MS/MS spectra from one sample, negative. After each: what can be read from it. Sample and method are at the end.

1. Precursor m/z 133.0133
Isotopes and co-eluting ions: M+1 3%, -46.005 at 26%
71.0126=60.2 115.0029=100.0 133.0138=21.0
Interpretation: Ion formula C4H5O5-; adduct and structure open. tR 12.0 min. CE 30.
Fragment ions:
m/z 71.0126 C3H3O2- (loss of CH2O3)
m/z 115.0029 C4H3O4- (loss of H2O)
m/z 133.0138 C4H5O5- precursor

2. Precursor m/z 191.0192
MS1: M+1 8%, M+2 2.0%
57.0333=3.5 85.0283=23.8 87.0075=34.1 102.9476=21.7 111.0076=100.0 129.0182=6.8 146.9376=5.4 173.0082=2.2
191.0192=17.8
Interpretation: Level 2: Citric acid | C6H8O7 | [M-H]- | O=C(O)CC(O)(CC(=O)O)C(=O)O. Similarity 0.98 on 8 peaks. tR 12.0 min. CE 30.
Fragment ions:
m/z 57.0333 C3H5O- (loss of C3H2O6)
m/z 85.0283 C4H5O2- (loss of C2H2O5)
m/z 87.0075 C3H3O3- (loss of C3H4O4)
m/z 111.0076 C5H3O3- (loss of CH4O4)
m/z 129.0182 C5H5O4- (loss of CH2O3)
m/z 173.0082 C6H5O6- (loss of H2O)
m/z 191.0192 C6H7O7- precursor

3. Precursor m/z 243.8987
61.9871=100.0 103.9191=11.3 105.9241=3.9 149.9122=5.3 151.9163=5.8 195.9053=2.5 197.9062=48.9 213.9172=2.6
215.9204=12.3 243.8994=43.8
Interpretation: No annotation. tR 12.1 min. CE 30.

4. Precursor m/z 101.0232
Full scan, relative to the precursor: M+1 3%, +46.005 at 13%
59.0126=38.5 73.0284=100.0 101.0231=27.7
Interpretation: Ion formula C4H5O3-; adduct and structure open. tR 12.1 min. CE 30.
Fragment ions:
m/z 59.0126 C2H3O2- (loss of C2H2O)
m/z 73.0284 C3H5O2- (loss of CO)
m/z 101.0231 C4H5O3- precursor

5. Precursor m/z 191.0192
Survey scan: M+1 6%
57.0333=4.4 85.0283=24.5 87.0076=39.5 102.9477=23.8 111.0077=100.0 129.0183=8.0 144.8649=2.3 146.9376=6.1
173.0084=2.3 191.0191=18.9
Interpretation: Level 2: Citric acid | C6H8O7 | [M-H]- | O=C(O)CC(O)(CC(=O)O)C(=O)O Regioisomers cannot be ruled out by MS2. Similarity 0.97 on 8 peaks. tR 12.1 min. CE 30.
Fragment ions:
m/z 57.0333 C3H5O- (loss of C3H2O6)
m/z 85.0283 C4H5O2- (loss of C2H2O5)
m/z 87.0076 C3H3O3- (loss of C3H4O4)
m/z 111.0077 C5H3O3- (loss of CH4O4)
m/z 129.0183 C5H5O4- (loss of CH2O3)
m/z 173.0084 C6H5O6- (loss of H2O)
m/z 191.0191 C6H7O7- precursor

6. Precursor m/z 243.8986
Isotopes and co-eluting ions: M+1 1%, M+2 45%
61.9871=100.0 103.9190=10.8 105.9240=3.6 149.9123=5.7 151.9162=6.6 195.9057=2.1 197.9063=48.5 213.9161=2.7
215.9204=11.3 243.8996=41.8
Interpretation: Not annotated. tR 12.1 min. CE 30.

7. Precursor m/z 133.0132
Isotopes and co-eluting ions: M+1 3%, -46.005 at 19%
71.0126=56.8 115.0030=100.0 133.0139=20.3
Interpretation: Ion formula C4H5O5-; adduct and structure open. tR 12.1 min. CE 30.
Fragment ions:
m/z 71.0126 C3H3O2- (loss of CH2O3)
m/z 115.0030 C4H3O4- (loss of H2O)
m/z 133.0139 C4H5O5- precursor

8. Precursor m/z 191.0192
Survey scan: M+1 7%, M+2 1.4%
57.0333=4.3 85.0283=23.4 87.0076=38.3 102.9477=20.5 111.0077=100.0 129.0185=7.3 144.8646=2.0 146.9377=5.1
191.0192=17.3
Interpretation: [M-H]- of Citric acid (C6H8O7); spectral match. O=C(O)CC(O)(CC(=O)O)C(=O)O No standard was run, so an isomer is possible. (Organic acids and derivatives / Carboxylic acids and derivatives). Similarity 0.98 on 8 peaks. tR 12.2 min. CE 30.
Fragment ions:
m/z 57.0333 C3H5O- (loss of C3H2O6)
m/z 85.0283 C4H5O2- (loss of C2H2O5)
m/z 87.0076 C3H3O3- (loss of C3H4O4)
m/z 111.0077 C5H3O3- (loss of CH4O4)
m/z 129.0185 C5H5O4- (loss of CH2O3)
m/z 191.0192 C6H7O7- precursor

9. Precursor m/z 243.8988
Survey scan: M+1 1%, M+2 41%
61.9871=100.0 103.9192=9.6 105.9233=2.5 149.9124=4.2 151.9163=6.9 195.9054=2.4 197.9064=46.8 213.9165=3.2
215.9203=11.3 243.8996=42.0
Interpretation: No annotation. tR 12.2 min. CE 30.

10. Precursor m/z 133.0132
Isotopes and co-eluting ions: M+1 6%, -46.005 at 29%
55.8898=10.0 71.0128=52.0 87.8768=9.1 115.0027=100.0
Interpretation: Ion formula C4H5O5-; adduct and structure open. tR 12.2 min. CE 30.
Fragment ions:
m/z 71.0128 C3H3O2- (loss of CH2O3)
m/z 115.0027 C4H3O4- (loss of H2O)

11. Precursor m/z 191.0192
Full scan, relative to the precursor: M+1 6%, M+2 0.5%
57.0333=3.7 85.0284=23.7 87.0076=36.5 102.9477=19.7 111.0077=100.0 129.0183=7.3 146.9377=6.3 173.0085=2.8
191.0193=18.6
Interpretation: Neutral formula C6H8O7 ([M-H]-); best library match Citric acid, SMILES O=C(O)CC(O)(CC(=O)O)C(=O)O. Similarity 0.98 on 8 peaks. tR 12.2 min. CE 30.
Fragment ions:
m/z 57.0333 C3H5O- (loss of C3H2O6)
m/z 85.0284 C4H5O2- (loss of C2H2O5)
m/z 87.0076 C3H3O3- (loss of C3H4O4)
m/z 111.0077 C5H3O3- (loss of CH4O4)
m/z 129.0183 C5H5O4- (loss of CH2O3)
m/z 173.0085 C6H5O6- (loss of H2O)
m/z 191.0193 C6H7O7- precursor

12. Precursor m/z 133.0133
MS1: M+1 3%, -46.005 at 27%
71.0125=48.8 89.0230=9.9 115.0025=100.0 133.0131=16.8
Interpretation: Ion formula C4H5O5-; adduct and structure open. tR 12.2 min. CE 30.
Fragment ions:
m/z 71.0125 C3H3O2- (loss of CH2O3)
m/z 89.0230 C3H5O3- (loss of CO2)
m/z 115.0025 C4H3O4- (loss of H2O)
m/z 133.0131 C4H5O5- precursor

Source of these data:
Organism: Arabidopsis thaliana
Mass spectrometer: Thermo Q Exactive HF hybrid Orbitrap
Material: plant tissue
Method: HILIC amide, negative mode
Dataset: Arabidopsis Nit1 knockout metabolomics
Accession: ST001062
